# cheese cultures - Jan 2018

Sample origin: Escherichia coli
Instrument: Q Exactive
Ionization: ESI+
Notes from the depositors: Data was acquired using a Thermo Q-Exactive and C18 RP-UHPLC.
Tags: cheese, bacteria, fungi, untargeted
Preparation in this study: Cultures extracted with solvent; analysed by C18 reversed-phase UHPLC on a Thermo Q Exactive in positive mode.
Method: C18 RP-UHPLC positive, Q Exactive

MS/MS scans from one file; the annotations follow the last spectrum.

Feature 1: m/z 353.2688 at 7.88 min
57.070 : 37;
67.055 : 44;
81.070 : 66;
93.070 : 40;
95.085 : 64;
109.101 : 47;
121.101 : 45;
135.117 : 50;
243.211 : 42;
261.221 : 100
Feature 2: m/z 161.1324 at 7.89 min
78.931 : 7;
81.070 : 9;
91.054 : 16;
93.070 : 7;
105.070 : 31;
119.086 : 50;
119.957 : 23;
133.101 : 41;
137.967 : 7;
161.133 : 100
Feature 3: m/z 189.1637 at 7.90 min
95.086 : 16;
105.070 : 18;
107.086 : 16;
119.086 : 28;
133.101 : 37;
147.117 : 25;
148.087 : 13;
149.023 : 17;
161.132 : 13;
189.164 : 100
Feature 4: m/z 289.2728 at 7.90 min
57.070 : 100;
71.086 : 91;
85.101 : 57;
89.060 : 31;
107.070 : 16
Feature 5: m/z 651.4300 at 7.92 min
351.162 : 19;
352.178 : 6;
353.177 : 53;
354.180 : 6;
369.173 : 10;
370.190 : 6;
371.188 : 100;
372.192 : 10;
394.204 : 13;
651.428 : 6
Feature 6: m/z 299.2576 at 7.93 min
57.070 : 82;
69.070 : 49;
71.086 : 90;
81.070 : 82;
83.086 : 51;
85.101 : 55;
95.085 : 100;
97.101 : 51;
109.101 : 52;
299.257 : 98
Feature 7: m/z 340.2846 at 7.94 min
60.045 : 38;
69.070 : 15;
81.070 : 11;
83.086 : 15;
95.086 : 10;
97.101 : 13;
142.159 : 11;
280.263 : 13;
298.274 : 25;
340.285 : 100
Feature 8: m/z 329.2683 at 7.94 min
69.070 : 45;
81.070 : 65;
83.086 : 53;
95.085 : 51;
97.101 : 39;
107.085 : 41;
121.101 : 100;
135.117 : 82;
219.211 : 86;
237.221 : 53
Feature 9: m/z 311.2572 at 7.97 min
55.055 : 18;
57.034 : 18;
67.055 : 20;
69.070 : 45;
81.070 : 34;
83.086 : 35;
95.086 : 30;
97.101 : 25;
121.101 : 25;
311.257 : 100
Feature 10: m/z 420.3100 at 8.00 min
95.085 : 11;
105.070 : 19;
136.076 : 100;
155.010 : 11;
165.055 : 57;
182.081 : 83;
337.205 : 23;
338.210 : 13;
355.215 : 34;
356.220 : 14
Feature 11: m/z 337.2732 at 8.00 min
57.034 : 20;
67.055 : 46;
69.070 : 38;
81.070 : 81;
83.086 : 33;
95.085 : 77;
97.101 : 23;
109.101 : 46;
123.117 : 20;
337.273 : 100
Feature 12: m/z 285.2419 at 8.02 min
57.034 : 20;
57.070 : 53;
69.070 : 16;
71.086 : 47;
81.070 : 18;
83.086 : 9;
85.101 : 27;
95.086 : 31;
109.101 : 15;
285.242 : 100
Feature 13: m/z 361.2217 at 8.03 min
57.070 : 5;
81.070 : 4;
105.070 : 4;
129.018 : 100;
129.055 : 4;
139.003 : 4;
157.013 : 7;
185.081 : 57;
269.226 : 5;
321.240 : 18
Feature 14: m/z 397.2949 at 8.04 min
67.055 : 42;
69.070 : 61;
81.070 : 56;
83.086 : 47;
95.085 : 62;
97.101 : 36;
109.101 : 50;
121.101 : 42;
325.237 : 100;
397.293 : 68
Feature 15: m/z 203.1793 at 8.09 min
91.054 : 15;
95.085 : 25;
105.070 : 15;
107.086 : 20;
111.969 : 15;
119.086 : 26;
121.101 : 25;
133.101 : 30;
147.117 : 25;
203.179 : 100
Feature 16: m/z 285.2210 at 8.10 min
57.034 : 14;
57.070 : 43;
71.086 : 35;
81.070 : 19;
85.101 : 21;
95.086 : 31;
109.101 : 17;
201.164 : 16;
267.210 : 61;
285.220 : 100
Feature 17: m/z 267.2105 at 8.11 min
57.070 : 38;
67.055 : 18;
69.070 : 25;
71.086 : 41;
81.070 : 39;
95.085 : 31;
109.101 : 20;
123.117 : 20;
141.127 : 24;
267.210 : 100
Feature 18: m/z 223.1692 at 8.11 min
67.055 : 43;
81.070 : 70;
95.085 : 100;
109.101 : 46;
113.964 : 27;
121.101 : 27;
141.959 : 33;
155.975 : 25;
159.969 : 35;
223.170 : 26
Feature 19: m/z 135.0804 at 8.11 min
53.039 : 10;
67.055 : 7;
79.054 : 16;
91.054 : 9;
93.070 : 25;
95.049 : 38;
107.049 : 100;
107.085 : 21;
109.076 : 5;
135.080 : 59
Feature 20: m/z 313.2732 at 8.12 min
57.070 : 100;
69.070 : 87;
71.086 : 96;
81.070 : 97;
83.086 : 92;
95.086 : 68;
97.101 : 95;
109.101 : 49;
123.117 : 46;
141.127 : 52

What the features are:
1 (353.2688): Lipid MG 18:3 (C21H36O4, [M+H]+); chains and positions are not fixed. (p = 0.92).
Peak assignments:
- 57.070 C4H9+
- 67.055 C5H7+
- 81.070 C6H9+
- 93.070 C7H9+
- 95.085 C7H11+
- 109.101 C8H13+
- 121.101 C9H13+
- 135.117 C10H15+
- 243.211 C18H27+ loss of C3H10O4
- 261.221 C18H29O+ loss of C3H8O3
2 (161.1324): The ion is C12H17+.
Ranked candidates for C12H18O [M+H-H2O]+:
- CC1(C)C2CC=C(C3(O)CC3)C1C2 (10%)
- 2-ethenyl-6-ethylidenebicyclo[2.2.2]octan-2-ol, C=CC1(O)CC2CCC1C(=CC)C2 (8%)
- none of these (82%)
Peak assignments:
- 81.070 C6H9+ loss of C6H8
- 91.054 C7H7+ loss of C5H10
- 93.070 C7H9+ loss of C5H8
- 105.070 C8H9+ loss of C4H8
- 119.086 C9H11+ loss of C3H6
- 133.101 C10H13+ loss of C2H4
- 161.133 C12H17+ (precursor)
3 (189.1637): The ion is C14H21+.
Ranked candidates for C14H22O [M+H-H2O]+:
- C=C(C)C1CCC2(C)CCC(O)C=C2C1 (4%)
- CC1=CC2(C=CC(C)O2)C(C(C)C)CC1 (3%)
- 7,7-dimethyl-6-methylidenetricyclo[6.2.1.01,5]undecan-3-ol, C=C1C2CC(O)CC23CCC(C3)C1(C)C (3%)
- none of these (90%)
Peak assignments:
- 95.086 C7H11+ loss of C7H10
- 105.070 C8H9+ loss of C6H12
- 107.086 C8H11+ loss of C6H10
- 119.086 C9H11+ loss of C5H10
- 133.101 C10H13+ loss of C4H8
- 147.117 C11H15+ loss of C3H6
- 161.132 C12H17+ loss of C2H4
- 189.164 C14H21+ (precursor)
4 (289.2728): C17H37O3+; most likely C17H36O3 as [M+H]+. No structure assigned. Class: Organooxygen compounds.
Ranked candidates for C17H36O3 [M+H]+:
- 2-(2-tridecoxyethoxy)ethanol, CCCCCCCCCCCCCOCCOCCO (27%)
- none of these (73%)
Peak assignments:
- 57.070 C4H9+
- 71.086 C5H11+
- 85.101 C6H13+
- 107.070 C4H11O3+ loss of C13H26
5 (651.4300): No annotation.
6 (299.2576): The ion is C18H35O3+.
Peak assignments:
- 57.070 C4H9+
- 69.070 C5H9+
- 71.086 C5H11+
- 81.070 C6H9+
- 83.086 C6H11+
- 85.101 C6H13+
- 95.085 C7H11+
- 97.101 C7H13+
- 109.101 C8H13+ loss of C10H22O3
- 299.257 C18H35O3+ (precursor)
7 (340.2846): C20H38NO3+; most likely C20H37NO3 as [M+H]+. No structure assigned. Class: Fatty Acyls.
Peak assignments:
- 60.045 C2H6NO+
- 69.070 C5H9+
- 81.070 C6H9+
- 83.086 C6H11+
- 95.086 C7H11+
- 97.101 C7H13+
- 142.159 C9H20N+ loss of C11H18O3
- 280.263 C18H34NO+ loss of C2H4O2
- 298.274 C18H36NO2+ loss of C2H2O
- 340.285 C20H38NO3+ (precursor)
8 (329.2683): C19H37O4+; most likely C19H36O4 as [M+H]+. No structure assigned. (p = 0.97).
Peak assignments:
- 69.070 C5H9+
- 81.070 C6H9+
- 83.086 C6H11+
- 95.085 C7H11+
- 97.101 C7H13+
- 107.085 C8H11+
- 121.101 C9H13+
- 135.117 C10H15+ loss of C9H22O4
- 219.211 C16H27+ loss of C3H10O4
- 237.221 C16H29O+ loss of C3H8O3
9 (311.2572): The ion is C19H35O3+.
Peak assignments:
- 55.055 C4H7+
- 57.034 C3H5O+
- 67.055 C5H7+
- 69.070 C5H9+
- 81.070 C6H9+
- 83.086 C6H11+
- 95.086 C7H11+
- 97.101 C7H13+
- 121.101 C9H13+ loss of C10H22O3
- 311.257 C19H35O3+ (precursor)
10 (420.3100): C25H41NO4, [M+H]+: Tyr-C16:0 or an isomer (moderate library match). CCCCCCCCCCCCCCCC(=O)NC(Cc1ccc(O)cc1)C(=O)O Chain, branch and double-bond positions are not determined.
Peak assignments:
- 95.085 C7H11+
- 136.076 C8H10NO+
- 165.055 C9H9O3+
- 182.081 C9H12NO3+
11 (337.2732): The ion is C21H37O3+.
Peak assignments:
- 57.034 C3H5O+
- 67.055 C5H7+
- 69.070 C5H9+
- 81.070 C6H9+
- 83.086 C6H11+
- 95.085 C7H11+
- 97.101 C7H13+
- 109.101 C8H13+
- 123.117 C9H15+
- 337.273 C21H37O3+ (precursor)
12 (285.2419): MG 14:0, C17H34O4, [M+H-H2O]+ (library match).
Peak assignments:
- 57.034 C3H5O+
- 57.070 C4H9+
- 69.070 C5H9+
- 71.086 C5H11+
- 81.070 C6H9+
- 83.086 C6H11+
- 85.101 C6H13+
- 95.086 C7H11+ loss of C10H22O3
- 109.101 C8H13+ loss of C9H20O3
- 285.242 C17H33O3+ (precursor)
13 (361.2217): Tributyl citrate, CCCCOC(=O)CC(O)(CC(=O)OCCCC)C(=O)OCCCC or a close isomer (C18H32O7, [M+H]+). Class: Carboxylic acids and derivatives. (p = 0.96).
Ranked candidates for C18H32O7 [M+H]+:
- Tributyl citrate, CCCCOC(=O)CC(O)(CC(=O)OCCCC)C(=O)OCCCC (28%)
- tris(2-methylpropyl) 2-hydroxypropane-1,2,3-tricarboxylate, CC(C)COC(=O)CC(O)(CC(=O)OCC(C)C)C(=O)OCC(C)C (4%)
- none of these (68%)
Peak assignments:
- 57.070 C4H9+
- 81.070 C6H9+
- 105.070 C8H9+
- 129.018 C5H5O4+
- 129.055 C6H9O3+
- 157.013 C6H5O5+
- 185.081 C9H13O4+ loss of C9H20O3
14 (397.2949): The ion is C23H41O5+.
Peak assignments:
- 67.055 C5H7+
- 69.070 C5H9+
- 81.070 C6H9+
- 83.086 C6H11+
- 95.085 C7H11+
- 97.101 C7H13+
- 109.101 C8H13+
- 121.101 C9H13+
- 325.237 C19H33O4+ loss of C4H8O
- 397.293 C23H41O5+ (precursor)
15 (203.1793): The ion is C15H23+.
Peak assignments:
- 91.054 C7H7+ loss of C8H16
- 95.085 C7H11+ loss of C8H12
- 105.070 C8H9+ loss of C7H14
- 107.086 C8H11+ loss of C7H12
- 119.086 C9H11+ loss of C6H12
- 121.101 C9H13+ loss of C6H10
- 133.101 C10H13+ loss of C5H10
- 147.117 C11H15+ loss of C4H8
- 203.179 C15H23+ (precursor)
16 (285.2210): The ion is C20H29O+.
Peak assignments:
- 57.034 C3H5O+
- 57.070 C4H9+
- 71.086 C5H11+
- 81.070 C6H9+
- 85.101 C6H13+
- 95.086 C7H11+ loss of C13H18O
- 109.101 C8H13+ loss of C12H16O
- 201.164 C15H21+ loss of C5H8O
- 267.210 C20H27+ loss of H2O
- 285.220 C20H29O+ (precursor)
17 (267.2105): The ion is C20H27+.
Peak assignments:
- 57.070 C4H9+
- 67.055 C5H7+
- 69.070 C5H9+ loss of C15H18
- 71.086 C5H11+ loss of C15H16
- 81.070 C6H9+ loss of C14H18
- 95.085 C7H11+ loss of C13H16
- 109.101 C8H13+ loss of C12H14
- 123.117 C9H15+ loss of C11H12
- 267.210 C20H27+ (precursor)
18 (223.1692): The ion is C14H23O2+. (p = 1.00).
Peak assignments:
- 67.055 C5H7+ loss of C9H16O2
- 81.070 C6H9+ loss of C8H14O2
- 95.085 C7H11+ loss of C7H12O2
- 109.101 C8H13+ loss of C6H10O2
- 121.101 C9H13+ loss of C5H10O2
- 223.170 C14H23O2+ (precursor)
19 (135.0804): The ion is C9H11O+.
Peak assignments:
- 53.039 C4H5+ loss of C5H6O
- 67.055 C5H7+ loss of C4H4O
- 79.054 C6H7+ loss of C3H4O
- 91.054 C7H7+ loss of C2H4O
- 93.070 C7H9+ loss of C2H2O
- 95.049 C6H7O+ loss of C3H4
- 107.049 C7H7O+ loss of C2H4
- 107.085 C8H11+ loss of CO
- 135.080 C9H11O+ (precursor)
20 (313.2732): The ion is C19H37O3+. Class: Fatty Acyls. (p = 1.00).
Peak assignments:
- 57.070 C4H9+
- 69.070 C5H9+
- 71.086 C5H11+
- 81.070 C6H9+
- 83.086 C6H11+
- 95.086 C7H11+
- 97.101 C7H13+
- 109.101 C8H13+
- 123.117 C9H15+ loss of C10H22O3
- 141.127 C9H17O+ loss of C10H20O2
